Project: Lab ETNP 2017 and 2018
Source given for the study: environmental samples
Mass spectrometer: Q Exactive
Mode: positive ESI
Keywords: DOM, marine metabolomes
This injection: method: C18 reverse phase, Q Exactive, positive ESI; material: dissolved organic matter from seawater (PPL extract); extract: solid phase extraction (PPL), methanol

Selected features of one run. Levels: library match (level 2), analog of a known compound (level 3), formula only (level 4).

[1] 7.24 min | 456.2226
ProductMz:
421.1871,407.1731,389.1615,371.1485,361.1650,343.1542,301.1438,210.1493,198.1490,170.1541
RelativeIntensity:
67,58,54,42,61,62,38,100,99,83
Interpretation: Composition C22H34NO9+; not identified further. Estimated probability 0.99.

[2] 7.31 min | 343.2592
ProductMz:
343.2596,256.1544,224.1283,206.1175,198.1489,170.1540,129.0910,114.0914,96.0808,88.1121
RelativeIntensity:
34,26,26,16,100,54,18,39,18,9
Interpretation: C18H35N2O4+; most likely C18H34N2O4 as [M+H]+. No structure assigned. Estimated probability 1.00.
Possible structures for C18H34N2O4 [M+H]+ (probability): CCCCCNC(=O)CCCCC(=O)NCCCCCC(=O)OC (in silico), p=18% | not listed, p=82%

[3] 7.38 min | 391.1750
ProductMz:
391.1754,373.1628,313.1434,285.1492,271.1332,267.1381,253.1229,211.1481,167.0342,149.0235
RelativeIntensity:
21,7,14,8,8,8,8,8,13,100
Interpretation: Composition C21H27O7+; not identified further. Estimated probability 1.00.

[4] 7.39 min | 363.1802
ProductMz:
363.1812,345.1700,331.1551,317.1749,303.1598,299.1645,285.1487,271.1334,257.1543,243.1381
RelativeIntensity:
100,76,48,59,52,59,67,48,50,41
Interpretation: Composition C20H27O6+; not identified further. Estimated probability 1.00.

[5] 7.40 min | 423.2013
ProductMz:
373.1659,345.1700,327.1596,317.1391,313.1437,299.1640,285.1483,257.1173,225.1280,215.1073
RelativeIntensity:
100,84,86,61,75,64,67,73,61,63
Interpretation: C22H31O8+; most likely C22H30O8 as [M+H]+. No structure assigned. Estimated probability 0.89.

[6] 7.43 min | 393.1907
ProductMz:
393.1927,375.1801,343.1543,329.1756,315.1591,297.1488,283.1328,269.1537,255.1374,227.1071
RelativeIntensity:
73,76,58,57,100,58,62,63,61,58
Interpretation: C21H29O7+; most likely C21H28O7 as [M+H]+. No structure assigned. Estimated probability 0.90.

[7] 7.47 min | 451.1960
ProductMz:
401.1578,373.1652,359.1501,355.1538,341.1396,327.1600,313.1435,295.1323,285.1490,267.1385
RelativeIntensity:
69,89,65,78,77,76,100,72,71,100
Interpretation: C23H31O9+; most likely C23H30O9 as [M+H]+. No structure assigned. Estimated probability 0.86.

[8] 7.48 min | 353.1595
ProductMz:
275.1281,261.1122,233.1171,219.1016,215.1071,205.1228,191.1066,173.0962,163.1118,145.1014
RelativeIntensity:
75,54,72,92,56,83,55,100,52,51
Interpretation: C18H25O7+; most likely C18H24O7 as [M+H]+. No structure assigned. Estimated probability 0.87.

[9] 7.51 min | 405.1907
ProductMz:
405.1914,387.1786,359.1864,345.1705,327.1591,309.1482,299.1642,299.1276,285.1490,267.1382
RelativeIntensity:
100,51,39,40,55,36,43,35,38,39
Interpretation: Composition C22H29O7+; not identified further. Estimated probability 0.92.

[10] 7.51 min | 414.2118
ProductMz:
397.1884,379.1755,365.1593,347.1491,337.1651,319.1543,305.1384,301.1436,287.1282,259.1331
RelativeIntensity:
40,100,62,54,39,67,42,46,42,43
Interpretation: C20H32NO8+; most likely C20H28O8 as [M+NH4]+. No structure assigned. Estimated probability 0.97.

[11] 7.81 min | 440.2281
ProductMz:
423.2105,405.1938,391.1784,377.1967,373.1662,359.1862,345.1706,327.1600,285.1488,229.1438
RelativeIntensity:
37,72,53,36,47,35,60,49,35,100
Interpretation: C22H34NO8+; most likely C22H30O8 as [M+NH4]+. No structure assigned. Estimated probability 0.96.

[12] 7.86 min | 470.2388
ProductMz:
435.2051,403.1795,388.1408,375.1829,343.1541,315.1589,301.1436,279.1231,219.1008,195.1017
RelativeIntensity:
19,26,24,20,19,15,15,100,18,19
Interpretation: C23H36NO9+; most likely C23H32O9 as [M+NH4]+. No structure assigned. Estimated probability 0.95.

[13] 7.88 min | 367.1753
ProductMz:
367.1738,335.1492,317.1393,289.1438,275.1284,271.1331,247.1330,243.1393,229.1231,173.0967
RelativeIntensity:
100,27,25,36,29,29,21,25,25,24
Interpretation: Composition C19H27O7+; not identified further. Estimated probability 1.00.

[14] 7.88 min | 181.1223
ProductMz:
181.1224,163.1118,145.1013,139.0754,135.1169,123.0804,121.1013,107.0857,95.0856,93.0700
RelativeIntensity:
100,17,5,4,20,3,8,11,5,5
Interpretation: Level 2: Dihydroactinidiolide | C11H16O2 | [M+H]+ | C1(C)(C)CCCC2(C)OC(=O)C=C12. Class: Benzofurans.

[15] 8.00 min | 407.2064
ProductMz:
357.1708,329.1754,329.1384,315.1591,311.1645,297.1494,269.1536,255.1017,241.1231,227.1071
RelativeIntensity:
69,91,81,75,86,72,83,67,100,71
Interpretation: C22H31O7+; most likely C22H30O7 as [M+H]+. No structure assigned. Estimated probability 0.91.

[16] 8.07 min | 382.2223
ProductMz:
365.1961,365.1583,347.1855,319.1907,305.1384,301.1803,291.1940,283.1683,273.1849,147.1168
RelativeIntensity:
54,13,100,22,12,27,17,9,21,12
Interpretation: C20H32NO6+; most likely C20H28O6 as [M+NH4]+. No structure assigned. Estimated probability 0.98.

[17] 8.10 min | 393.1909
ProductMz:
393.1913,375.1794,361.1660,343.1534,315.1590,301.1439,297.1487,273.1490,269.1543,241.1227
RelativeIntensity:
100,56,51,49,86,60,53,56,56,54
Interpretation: C21H29O7+; most likely C21H28O7 as [M+H]+. No structure assigned. Estimated probability 0.88.

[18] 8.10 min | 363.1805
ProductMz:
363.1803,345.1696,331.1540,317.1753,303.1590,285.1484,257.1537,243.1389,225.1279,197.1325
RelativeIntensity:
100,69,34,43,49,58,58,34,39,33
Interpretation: C20H27O6+; most likely C20H26O6 as [M+H]+. No structure assigned. Estimated probability 0.88.

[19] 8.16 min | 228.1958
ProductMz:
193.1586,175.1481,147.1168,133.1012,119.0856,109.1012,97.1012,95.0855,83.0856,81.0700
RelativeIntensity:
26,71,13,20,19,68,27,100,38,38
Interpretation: Composition C13H26NO2+; not identified further. Class: Fatty Acyls. Estimated probability 1.00.

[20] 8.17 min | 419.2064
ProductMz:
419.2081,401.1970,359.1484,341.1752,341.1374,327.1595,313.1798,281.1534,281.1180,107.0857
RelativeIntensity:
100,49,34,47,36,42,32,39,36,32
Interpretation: Composition C23H31O7+; not identified further. Estimated probability 0.99.

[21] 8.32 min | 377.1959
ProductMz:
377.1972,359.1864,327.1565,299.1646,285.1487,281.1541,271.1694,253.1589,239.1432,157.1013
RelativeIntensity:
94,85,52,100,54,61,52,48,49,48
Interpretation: C21H29O6+; most likely C21H28O6 as [M+H]+. No structure assigned. Estimated probability 0.71.

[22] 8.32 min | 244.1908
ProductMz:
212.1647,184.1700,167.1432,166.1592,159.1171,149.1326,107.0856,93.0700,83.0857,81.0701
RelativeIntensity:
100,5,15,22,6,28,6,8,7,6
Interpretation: C13H26NO3+; most likely C13H25NO3 as [M+H]+. No structure assigned. Class: Fatty Acyls. Estimated probability 1.00.

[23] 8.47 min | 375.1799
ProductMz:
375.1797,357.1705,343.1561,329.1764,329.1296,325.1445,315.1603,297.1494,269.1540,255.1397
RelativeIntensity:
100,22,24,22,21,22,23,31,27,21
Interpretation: Composition C21H27O6+; not identified further. Estimated probability 1.00.

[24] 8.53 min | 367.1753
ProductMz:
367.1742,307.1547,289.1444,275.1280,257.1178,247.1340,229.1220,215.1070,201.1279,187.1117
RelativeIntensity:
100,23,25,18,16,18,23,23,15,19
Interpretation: C19H27O7+; most likely C19H26O7 as [M+H]+. No structure assigned. Estimated probability 0.91.

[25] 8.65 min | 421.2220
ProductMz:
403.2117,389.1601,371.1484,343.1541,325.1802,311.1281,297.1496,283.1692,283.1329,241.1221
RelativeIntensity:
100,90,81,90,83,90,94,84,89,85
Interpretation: Composition C23H33O7+; not identified further. Estimated probability 0.94.

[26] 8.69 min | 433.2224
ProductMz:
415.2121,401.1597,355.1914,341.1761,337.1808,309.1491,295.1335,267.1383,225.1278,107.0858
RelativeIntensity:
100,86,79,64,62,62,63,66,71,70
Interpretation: Composition C24H33O7+; not identified further. Estimated probability 0.94.

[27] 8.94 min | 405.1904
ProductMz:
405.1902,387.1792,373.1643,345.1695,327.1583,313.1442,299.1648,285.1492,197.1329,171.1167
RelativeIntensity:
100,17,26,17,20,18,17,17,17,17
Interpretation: Composition C22H29O7+; not identified further. Estimated probability 0.98.

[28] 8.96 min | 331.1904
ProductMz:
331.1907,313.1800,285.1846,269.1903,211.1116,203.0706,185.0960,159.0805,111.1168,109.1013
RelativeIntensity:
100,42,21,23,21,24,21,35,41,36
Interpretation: Composition C20H27O4+; not identified further. Estimated probability 1.00.

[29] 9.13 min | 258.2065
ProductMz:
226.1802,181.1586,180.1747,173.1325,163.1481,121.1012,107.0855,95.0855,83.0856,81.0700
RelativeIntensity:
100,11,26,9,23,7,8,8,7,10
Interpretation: Composition C14H28NO3+; not identified further. Class: Fatty Acyls. Estimated probability 1.00.

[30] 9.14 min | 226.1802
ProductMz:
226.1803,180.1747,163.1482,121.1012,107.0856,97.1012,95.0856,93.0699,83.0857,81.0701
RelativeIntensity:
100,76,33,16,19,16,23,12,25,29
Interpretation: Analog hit: Brassylic acid | O=C(O)CCCCCCCCCCCC(=O)O | [M+H-H2O]+ | delta -0.9840 | +HN -O. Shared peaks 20, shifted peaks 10. Ion formula C13H24NO2+. Probably O replaced by NH (such as acid to amide); the site is not known. The scaffold is a hypothesis. May be an in-source fragment of 29.

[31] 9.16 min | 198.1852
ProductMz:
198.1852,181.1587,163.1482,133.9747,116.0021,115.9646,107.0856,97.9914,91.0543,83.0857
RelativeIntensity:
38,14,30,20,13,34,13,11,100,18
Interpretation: Composition C12H24NO+; not identified further. Estimated probability 0.99.

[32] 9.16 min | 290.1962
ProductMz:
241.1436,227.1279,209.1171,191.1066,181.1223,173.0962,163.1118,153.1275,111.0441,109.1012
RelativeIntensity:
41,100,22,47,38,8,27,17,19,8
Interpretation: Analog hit: 4-Oxododecanedioic acid | O=C(O)CCCCCCCC(=O)CCC(=O)O | [M+NH4]+ | delta +28.0313 | +C2H4. 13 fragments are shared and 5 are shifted. Ion C14H28NO5+, neutral C14H24O5. The scaffold is a hypothesis.

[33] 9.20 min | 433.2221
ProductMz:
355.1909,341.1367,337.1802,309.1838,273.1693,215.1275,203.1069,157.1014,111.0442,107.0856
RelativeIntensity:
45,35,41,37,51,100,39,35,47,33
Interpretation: C24H33O7+; most likely C24H32O7 as [M+H]+. No structure assigned. Estimated probability 0.71.
Possible structures for C24H32O7 [M+H]+ (probability): Eplerenone hydroxy acid, COC(=O)C1CC2=CC(=O)CCC2(C)C23OC2CC2(C)C(CCC2(O)CCC(=O)O)C13, p=18% | Chrolactomycin, C=C1C(=O)C2(OC)C(=O)OC34CC(C)C(C(=O)O)=CC3CCCC(C)CC(C)C1OC24, p=12% | not listed, p=70%

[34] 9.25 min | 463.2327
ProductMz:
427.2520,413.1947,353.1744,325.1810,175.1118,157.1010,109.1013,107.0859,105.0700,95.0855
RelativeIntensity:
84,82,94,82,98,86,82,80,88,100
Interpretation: Composition C25H35O8+; not identified further. Estimated probability 0.97.

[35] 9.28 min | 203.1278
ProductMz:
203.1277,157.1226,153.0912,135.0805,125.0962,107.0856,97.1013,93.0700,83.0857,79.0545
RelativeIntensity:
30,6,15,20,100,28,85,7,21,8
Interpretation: Composition C10H19O4+; not identified further. Possibly formed in the source. Estimated probability 1.00.

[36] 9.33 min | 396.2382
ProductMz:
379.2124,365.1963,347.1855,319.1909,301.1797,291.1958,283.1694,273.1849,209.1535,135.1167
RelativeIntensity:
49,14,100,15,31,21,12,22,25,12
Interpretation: C21H34NO6+; most likely C21H30O6 as [M+NH4]+. No structure assigned. Estimated probability 0.98.

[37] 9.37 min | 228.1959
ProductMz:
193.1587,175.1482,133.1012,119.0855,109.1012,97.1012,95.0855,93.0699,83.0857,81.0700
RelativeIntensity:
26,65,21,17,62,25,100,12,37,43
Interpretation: Composition C13H26NO2+; not identified further. Class: Fatty Acyls. Estimated probability 1.00.

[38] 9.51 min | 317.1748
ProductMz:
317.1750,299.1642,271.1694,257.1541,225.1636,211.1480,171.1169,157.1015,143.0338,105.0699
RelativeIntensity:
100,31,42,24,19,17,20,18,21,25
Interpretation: C19H25O4+; most likely C19H24O4 as [M+H]+. No structure assigned. Estimated probability 0.71.
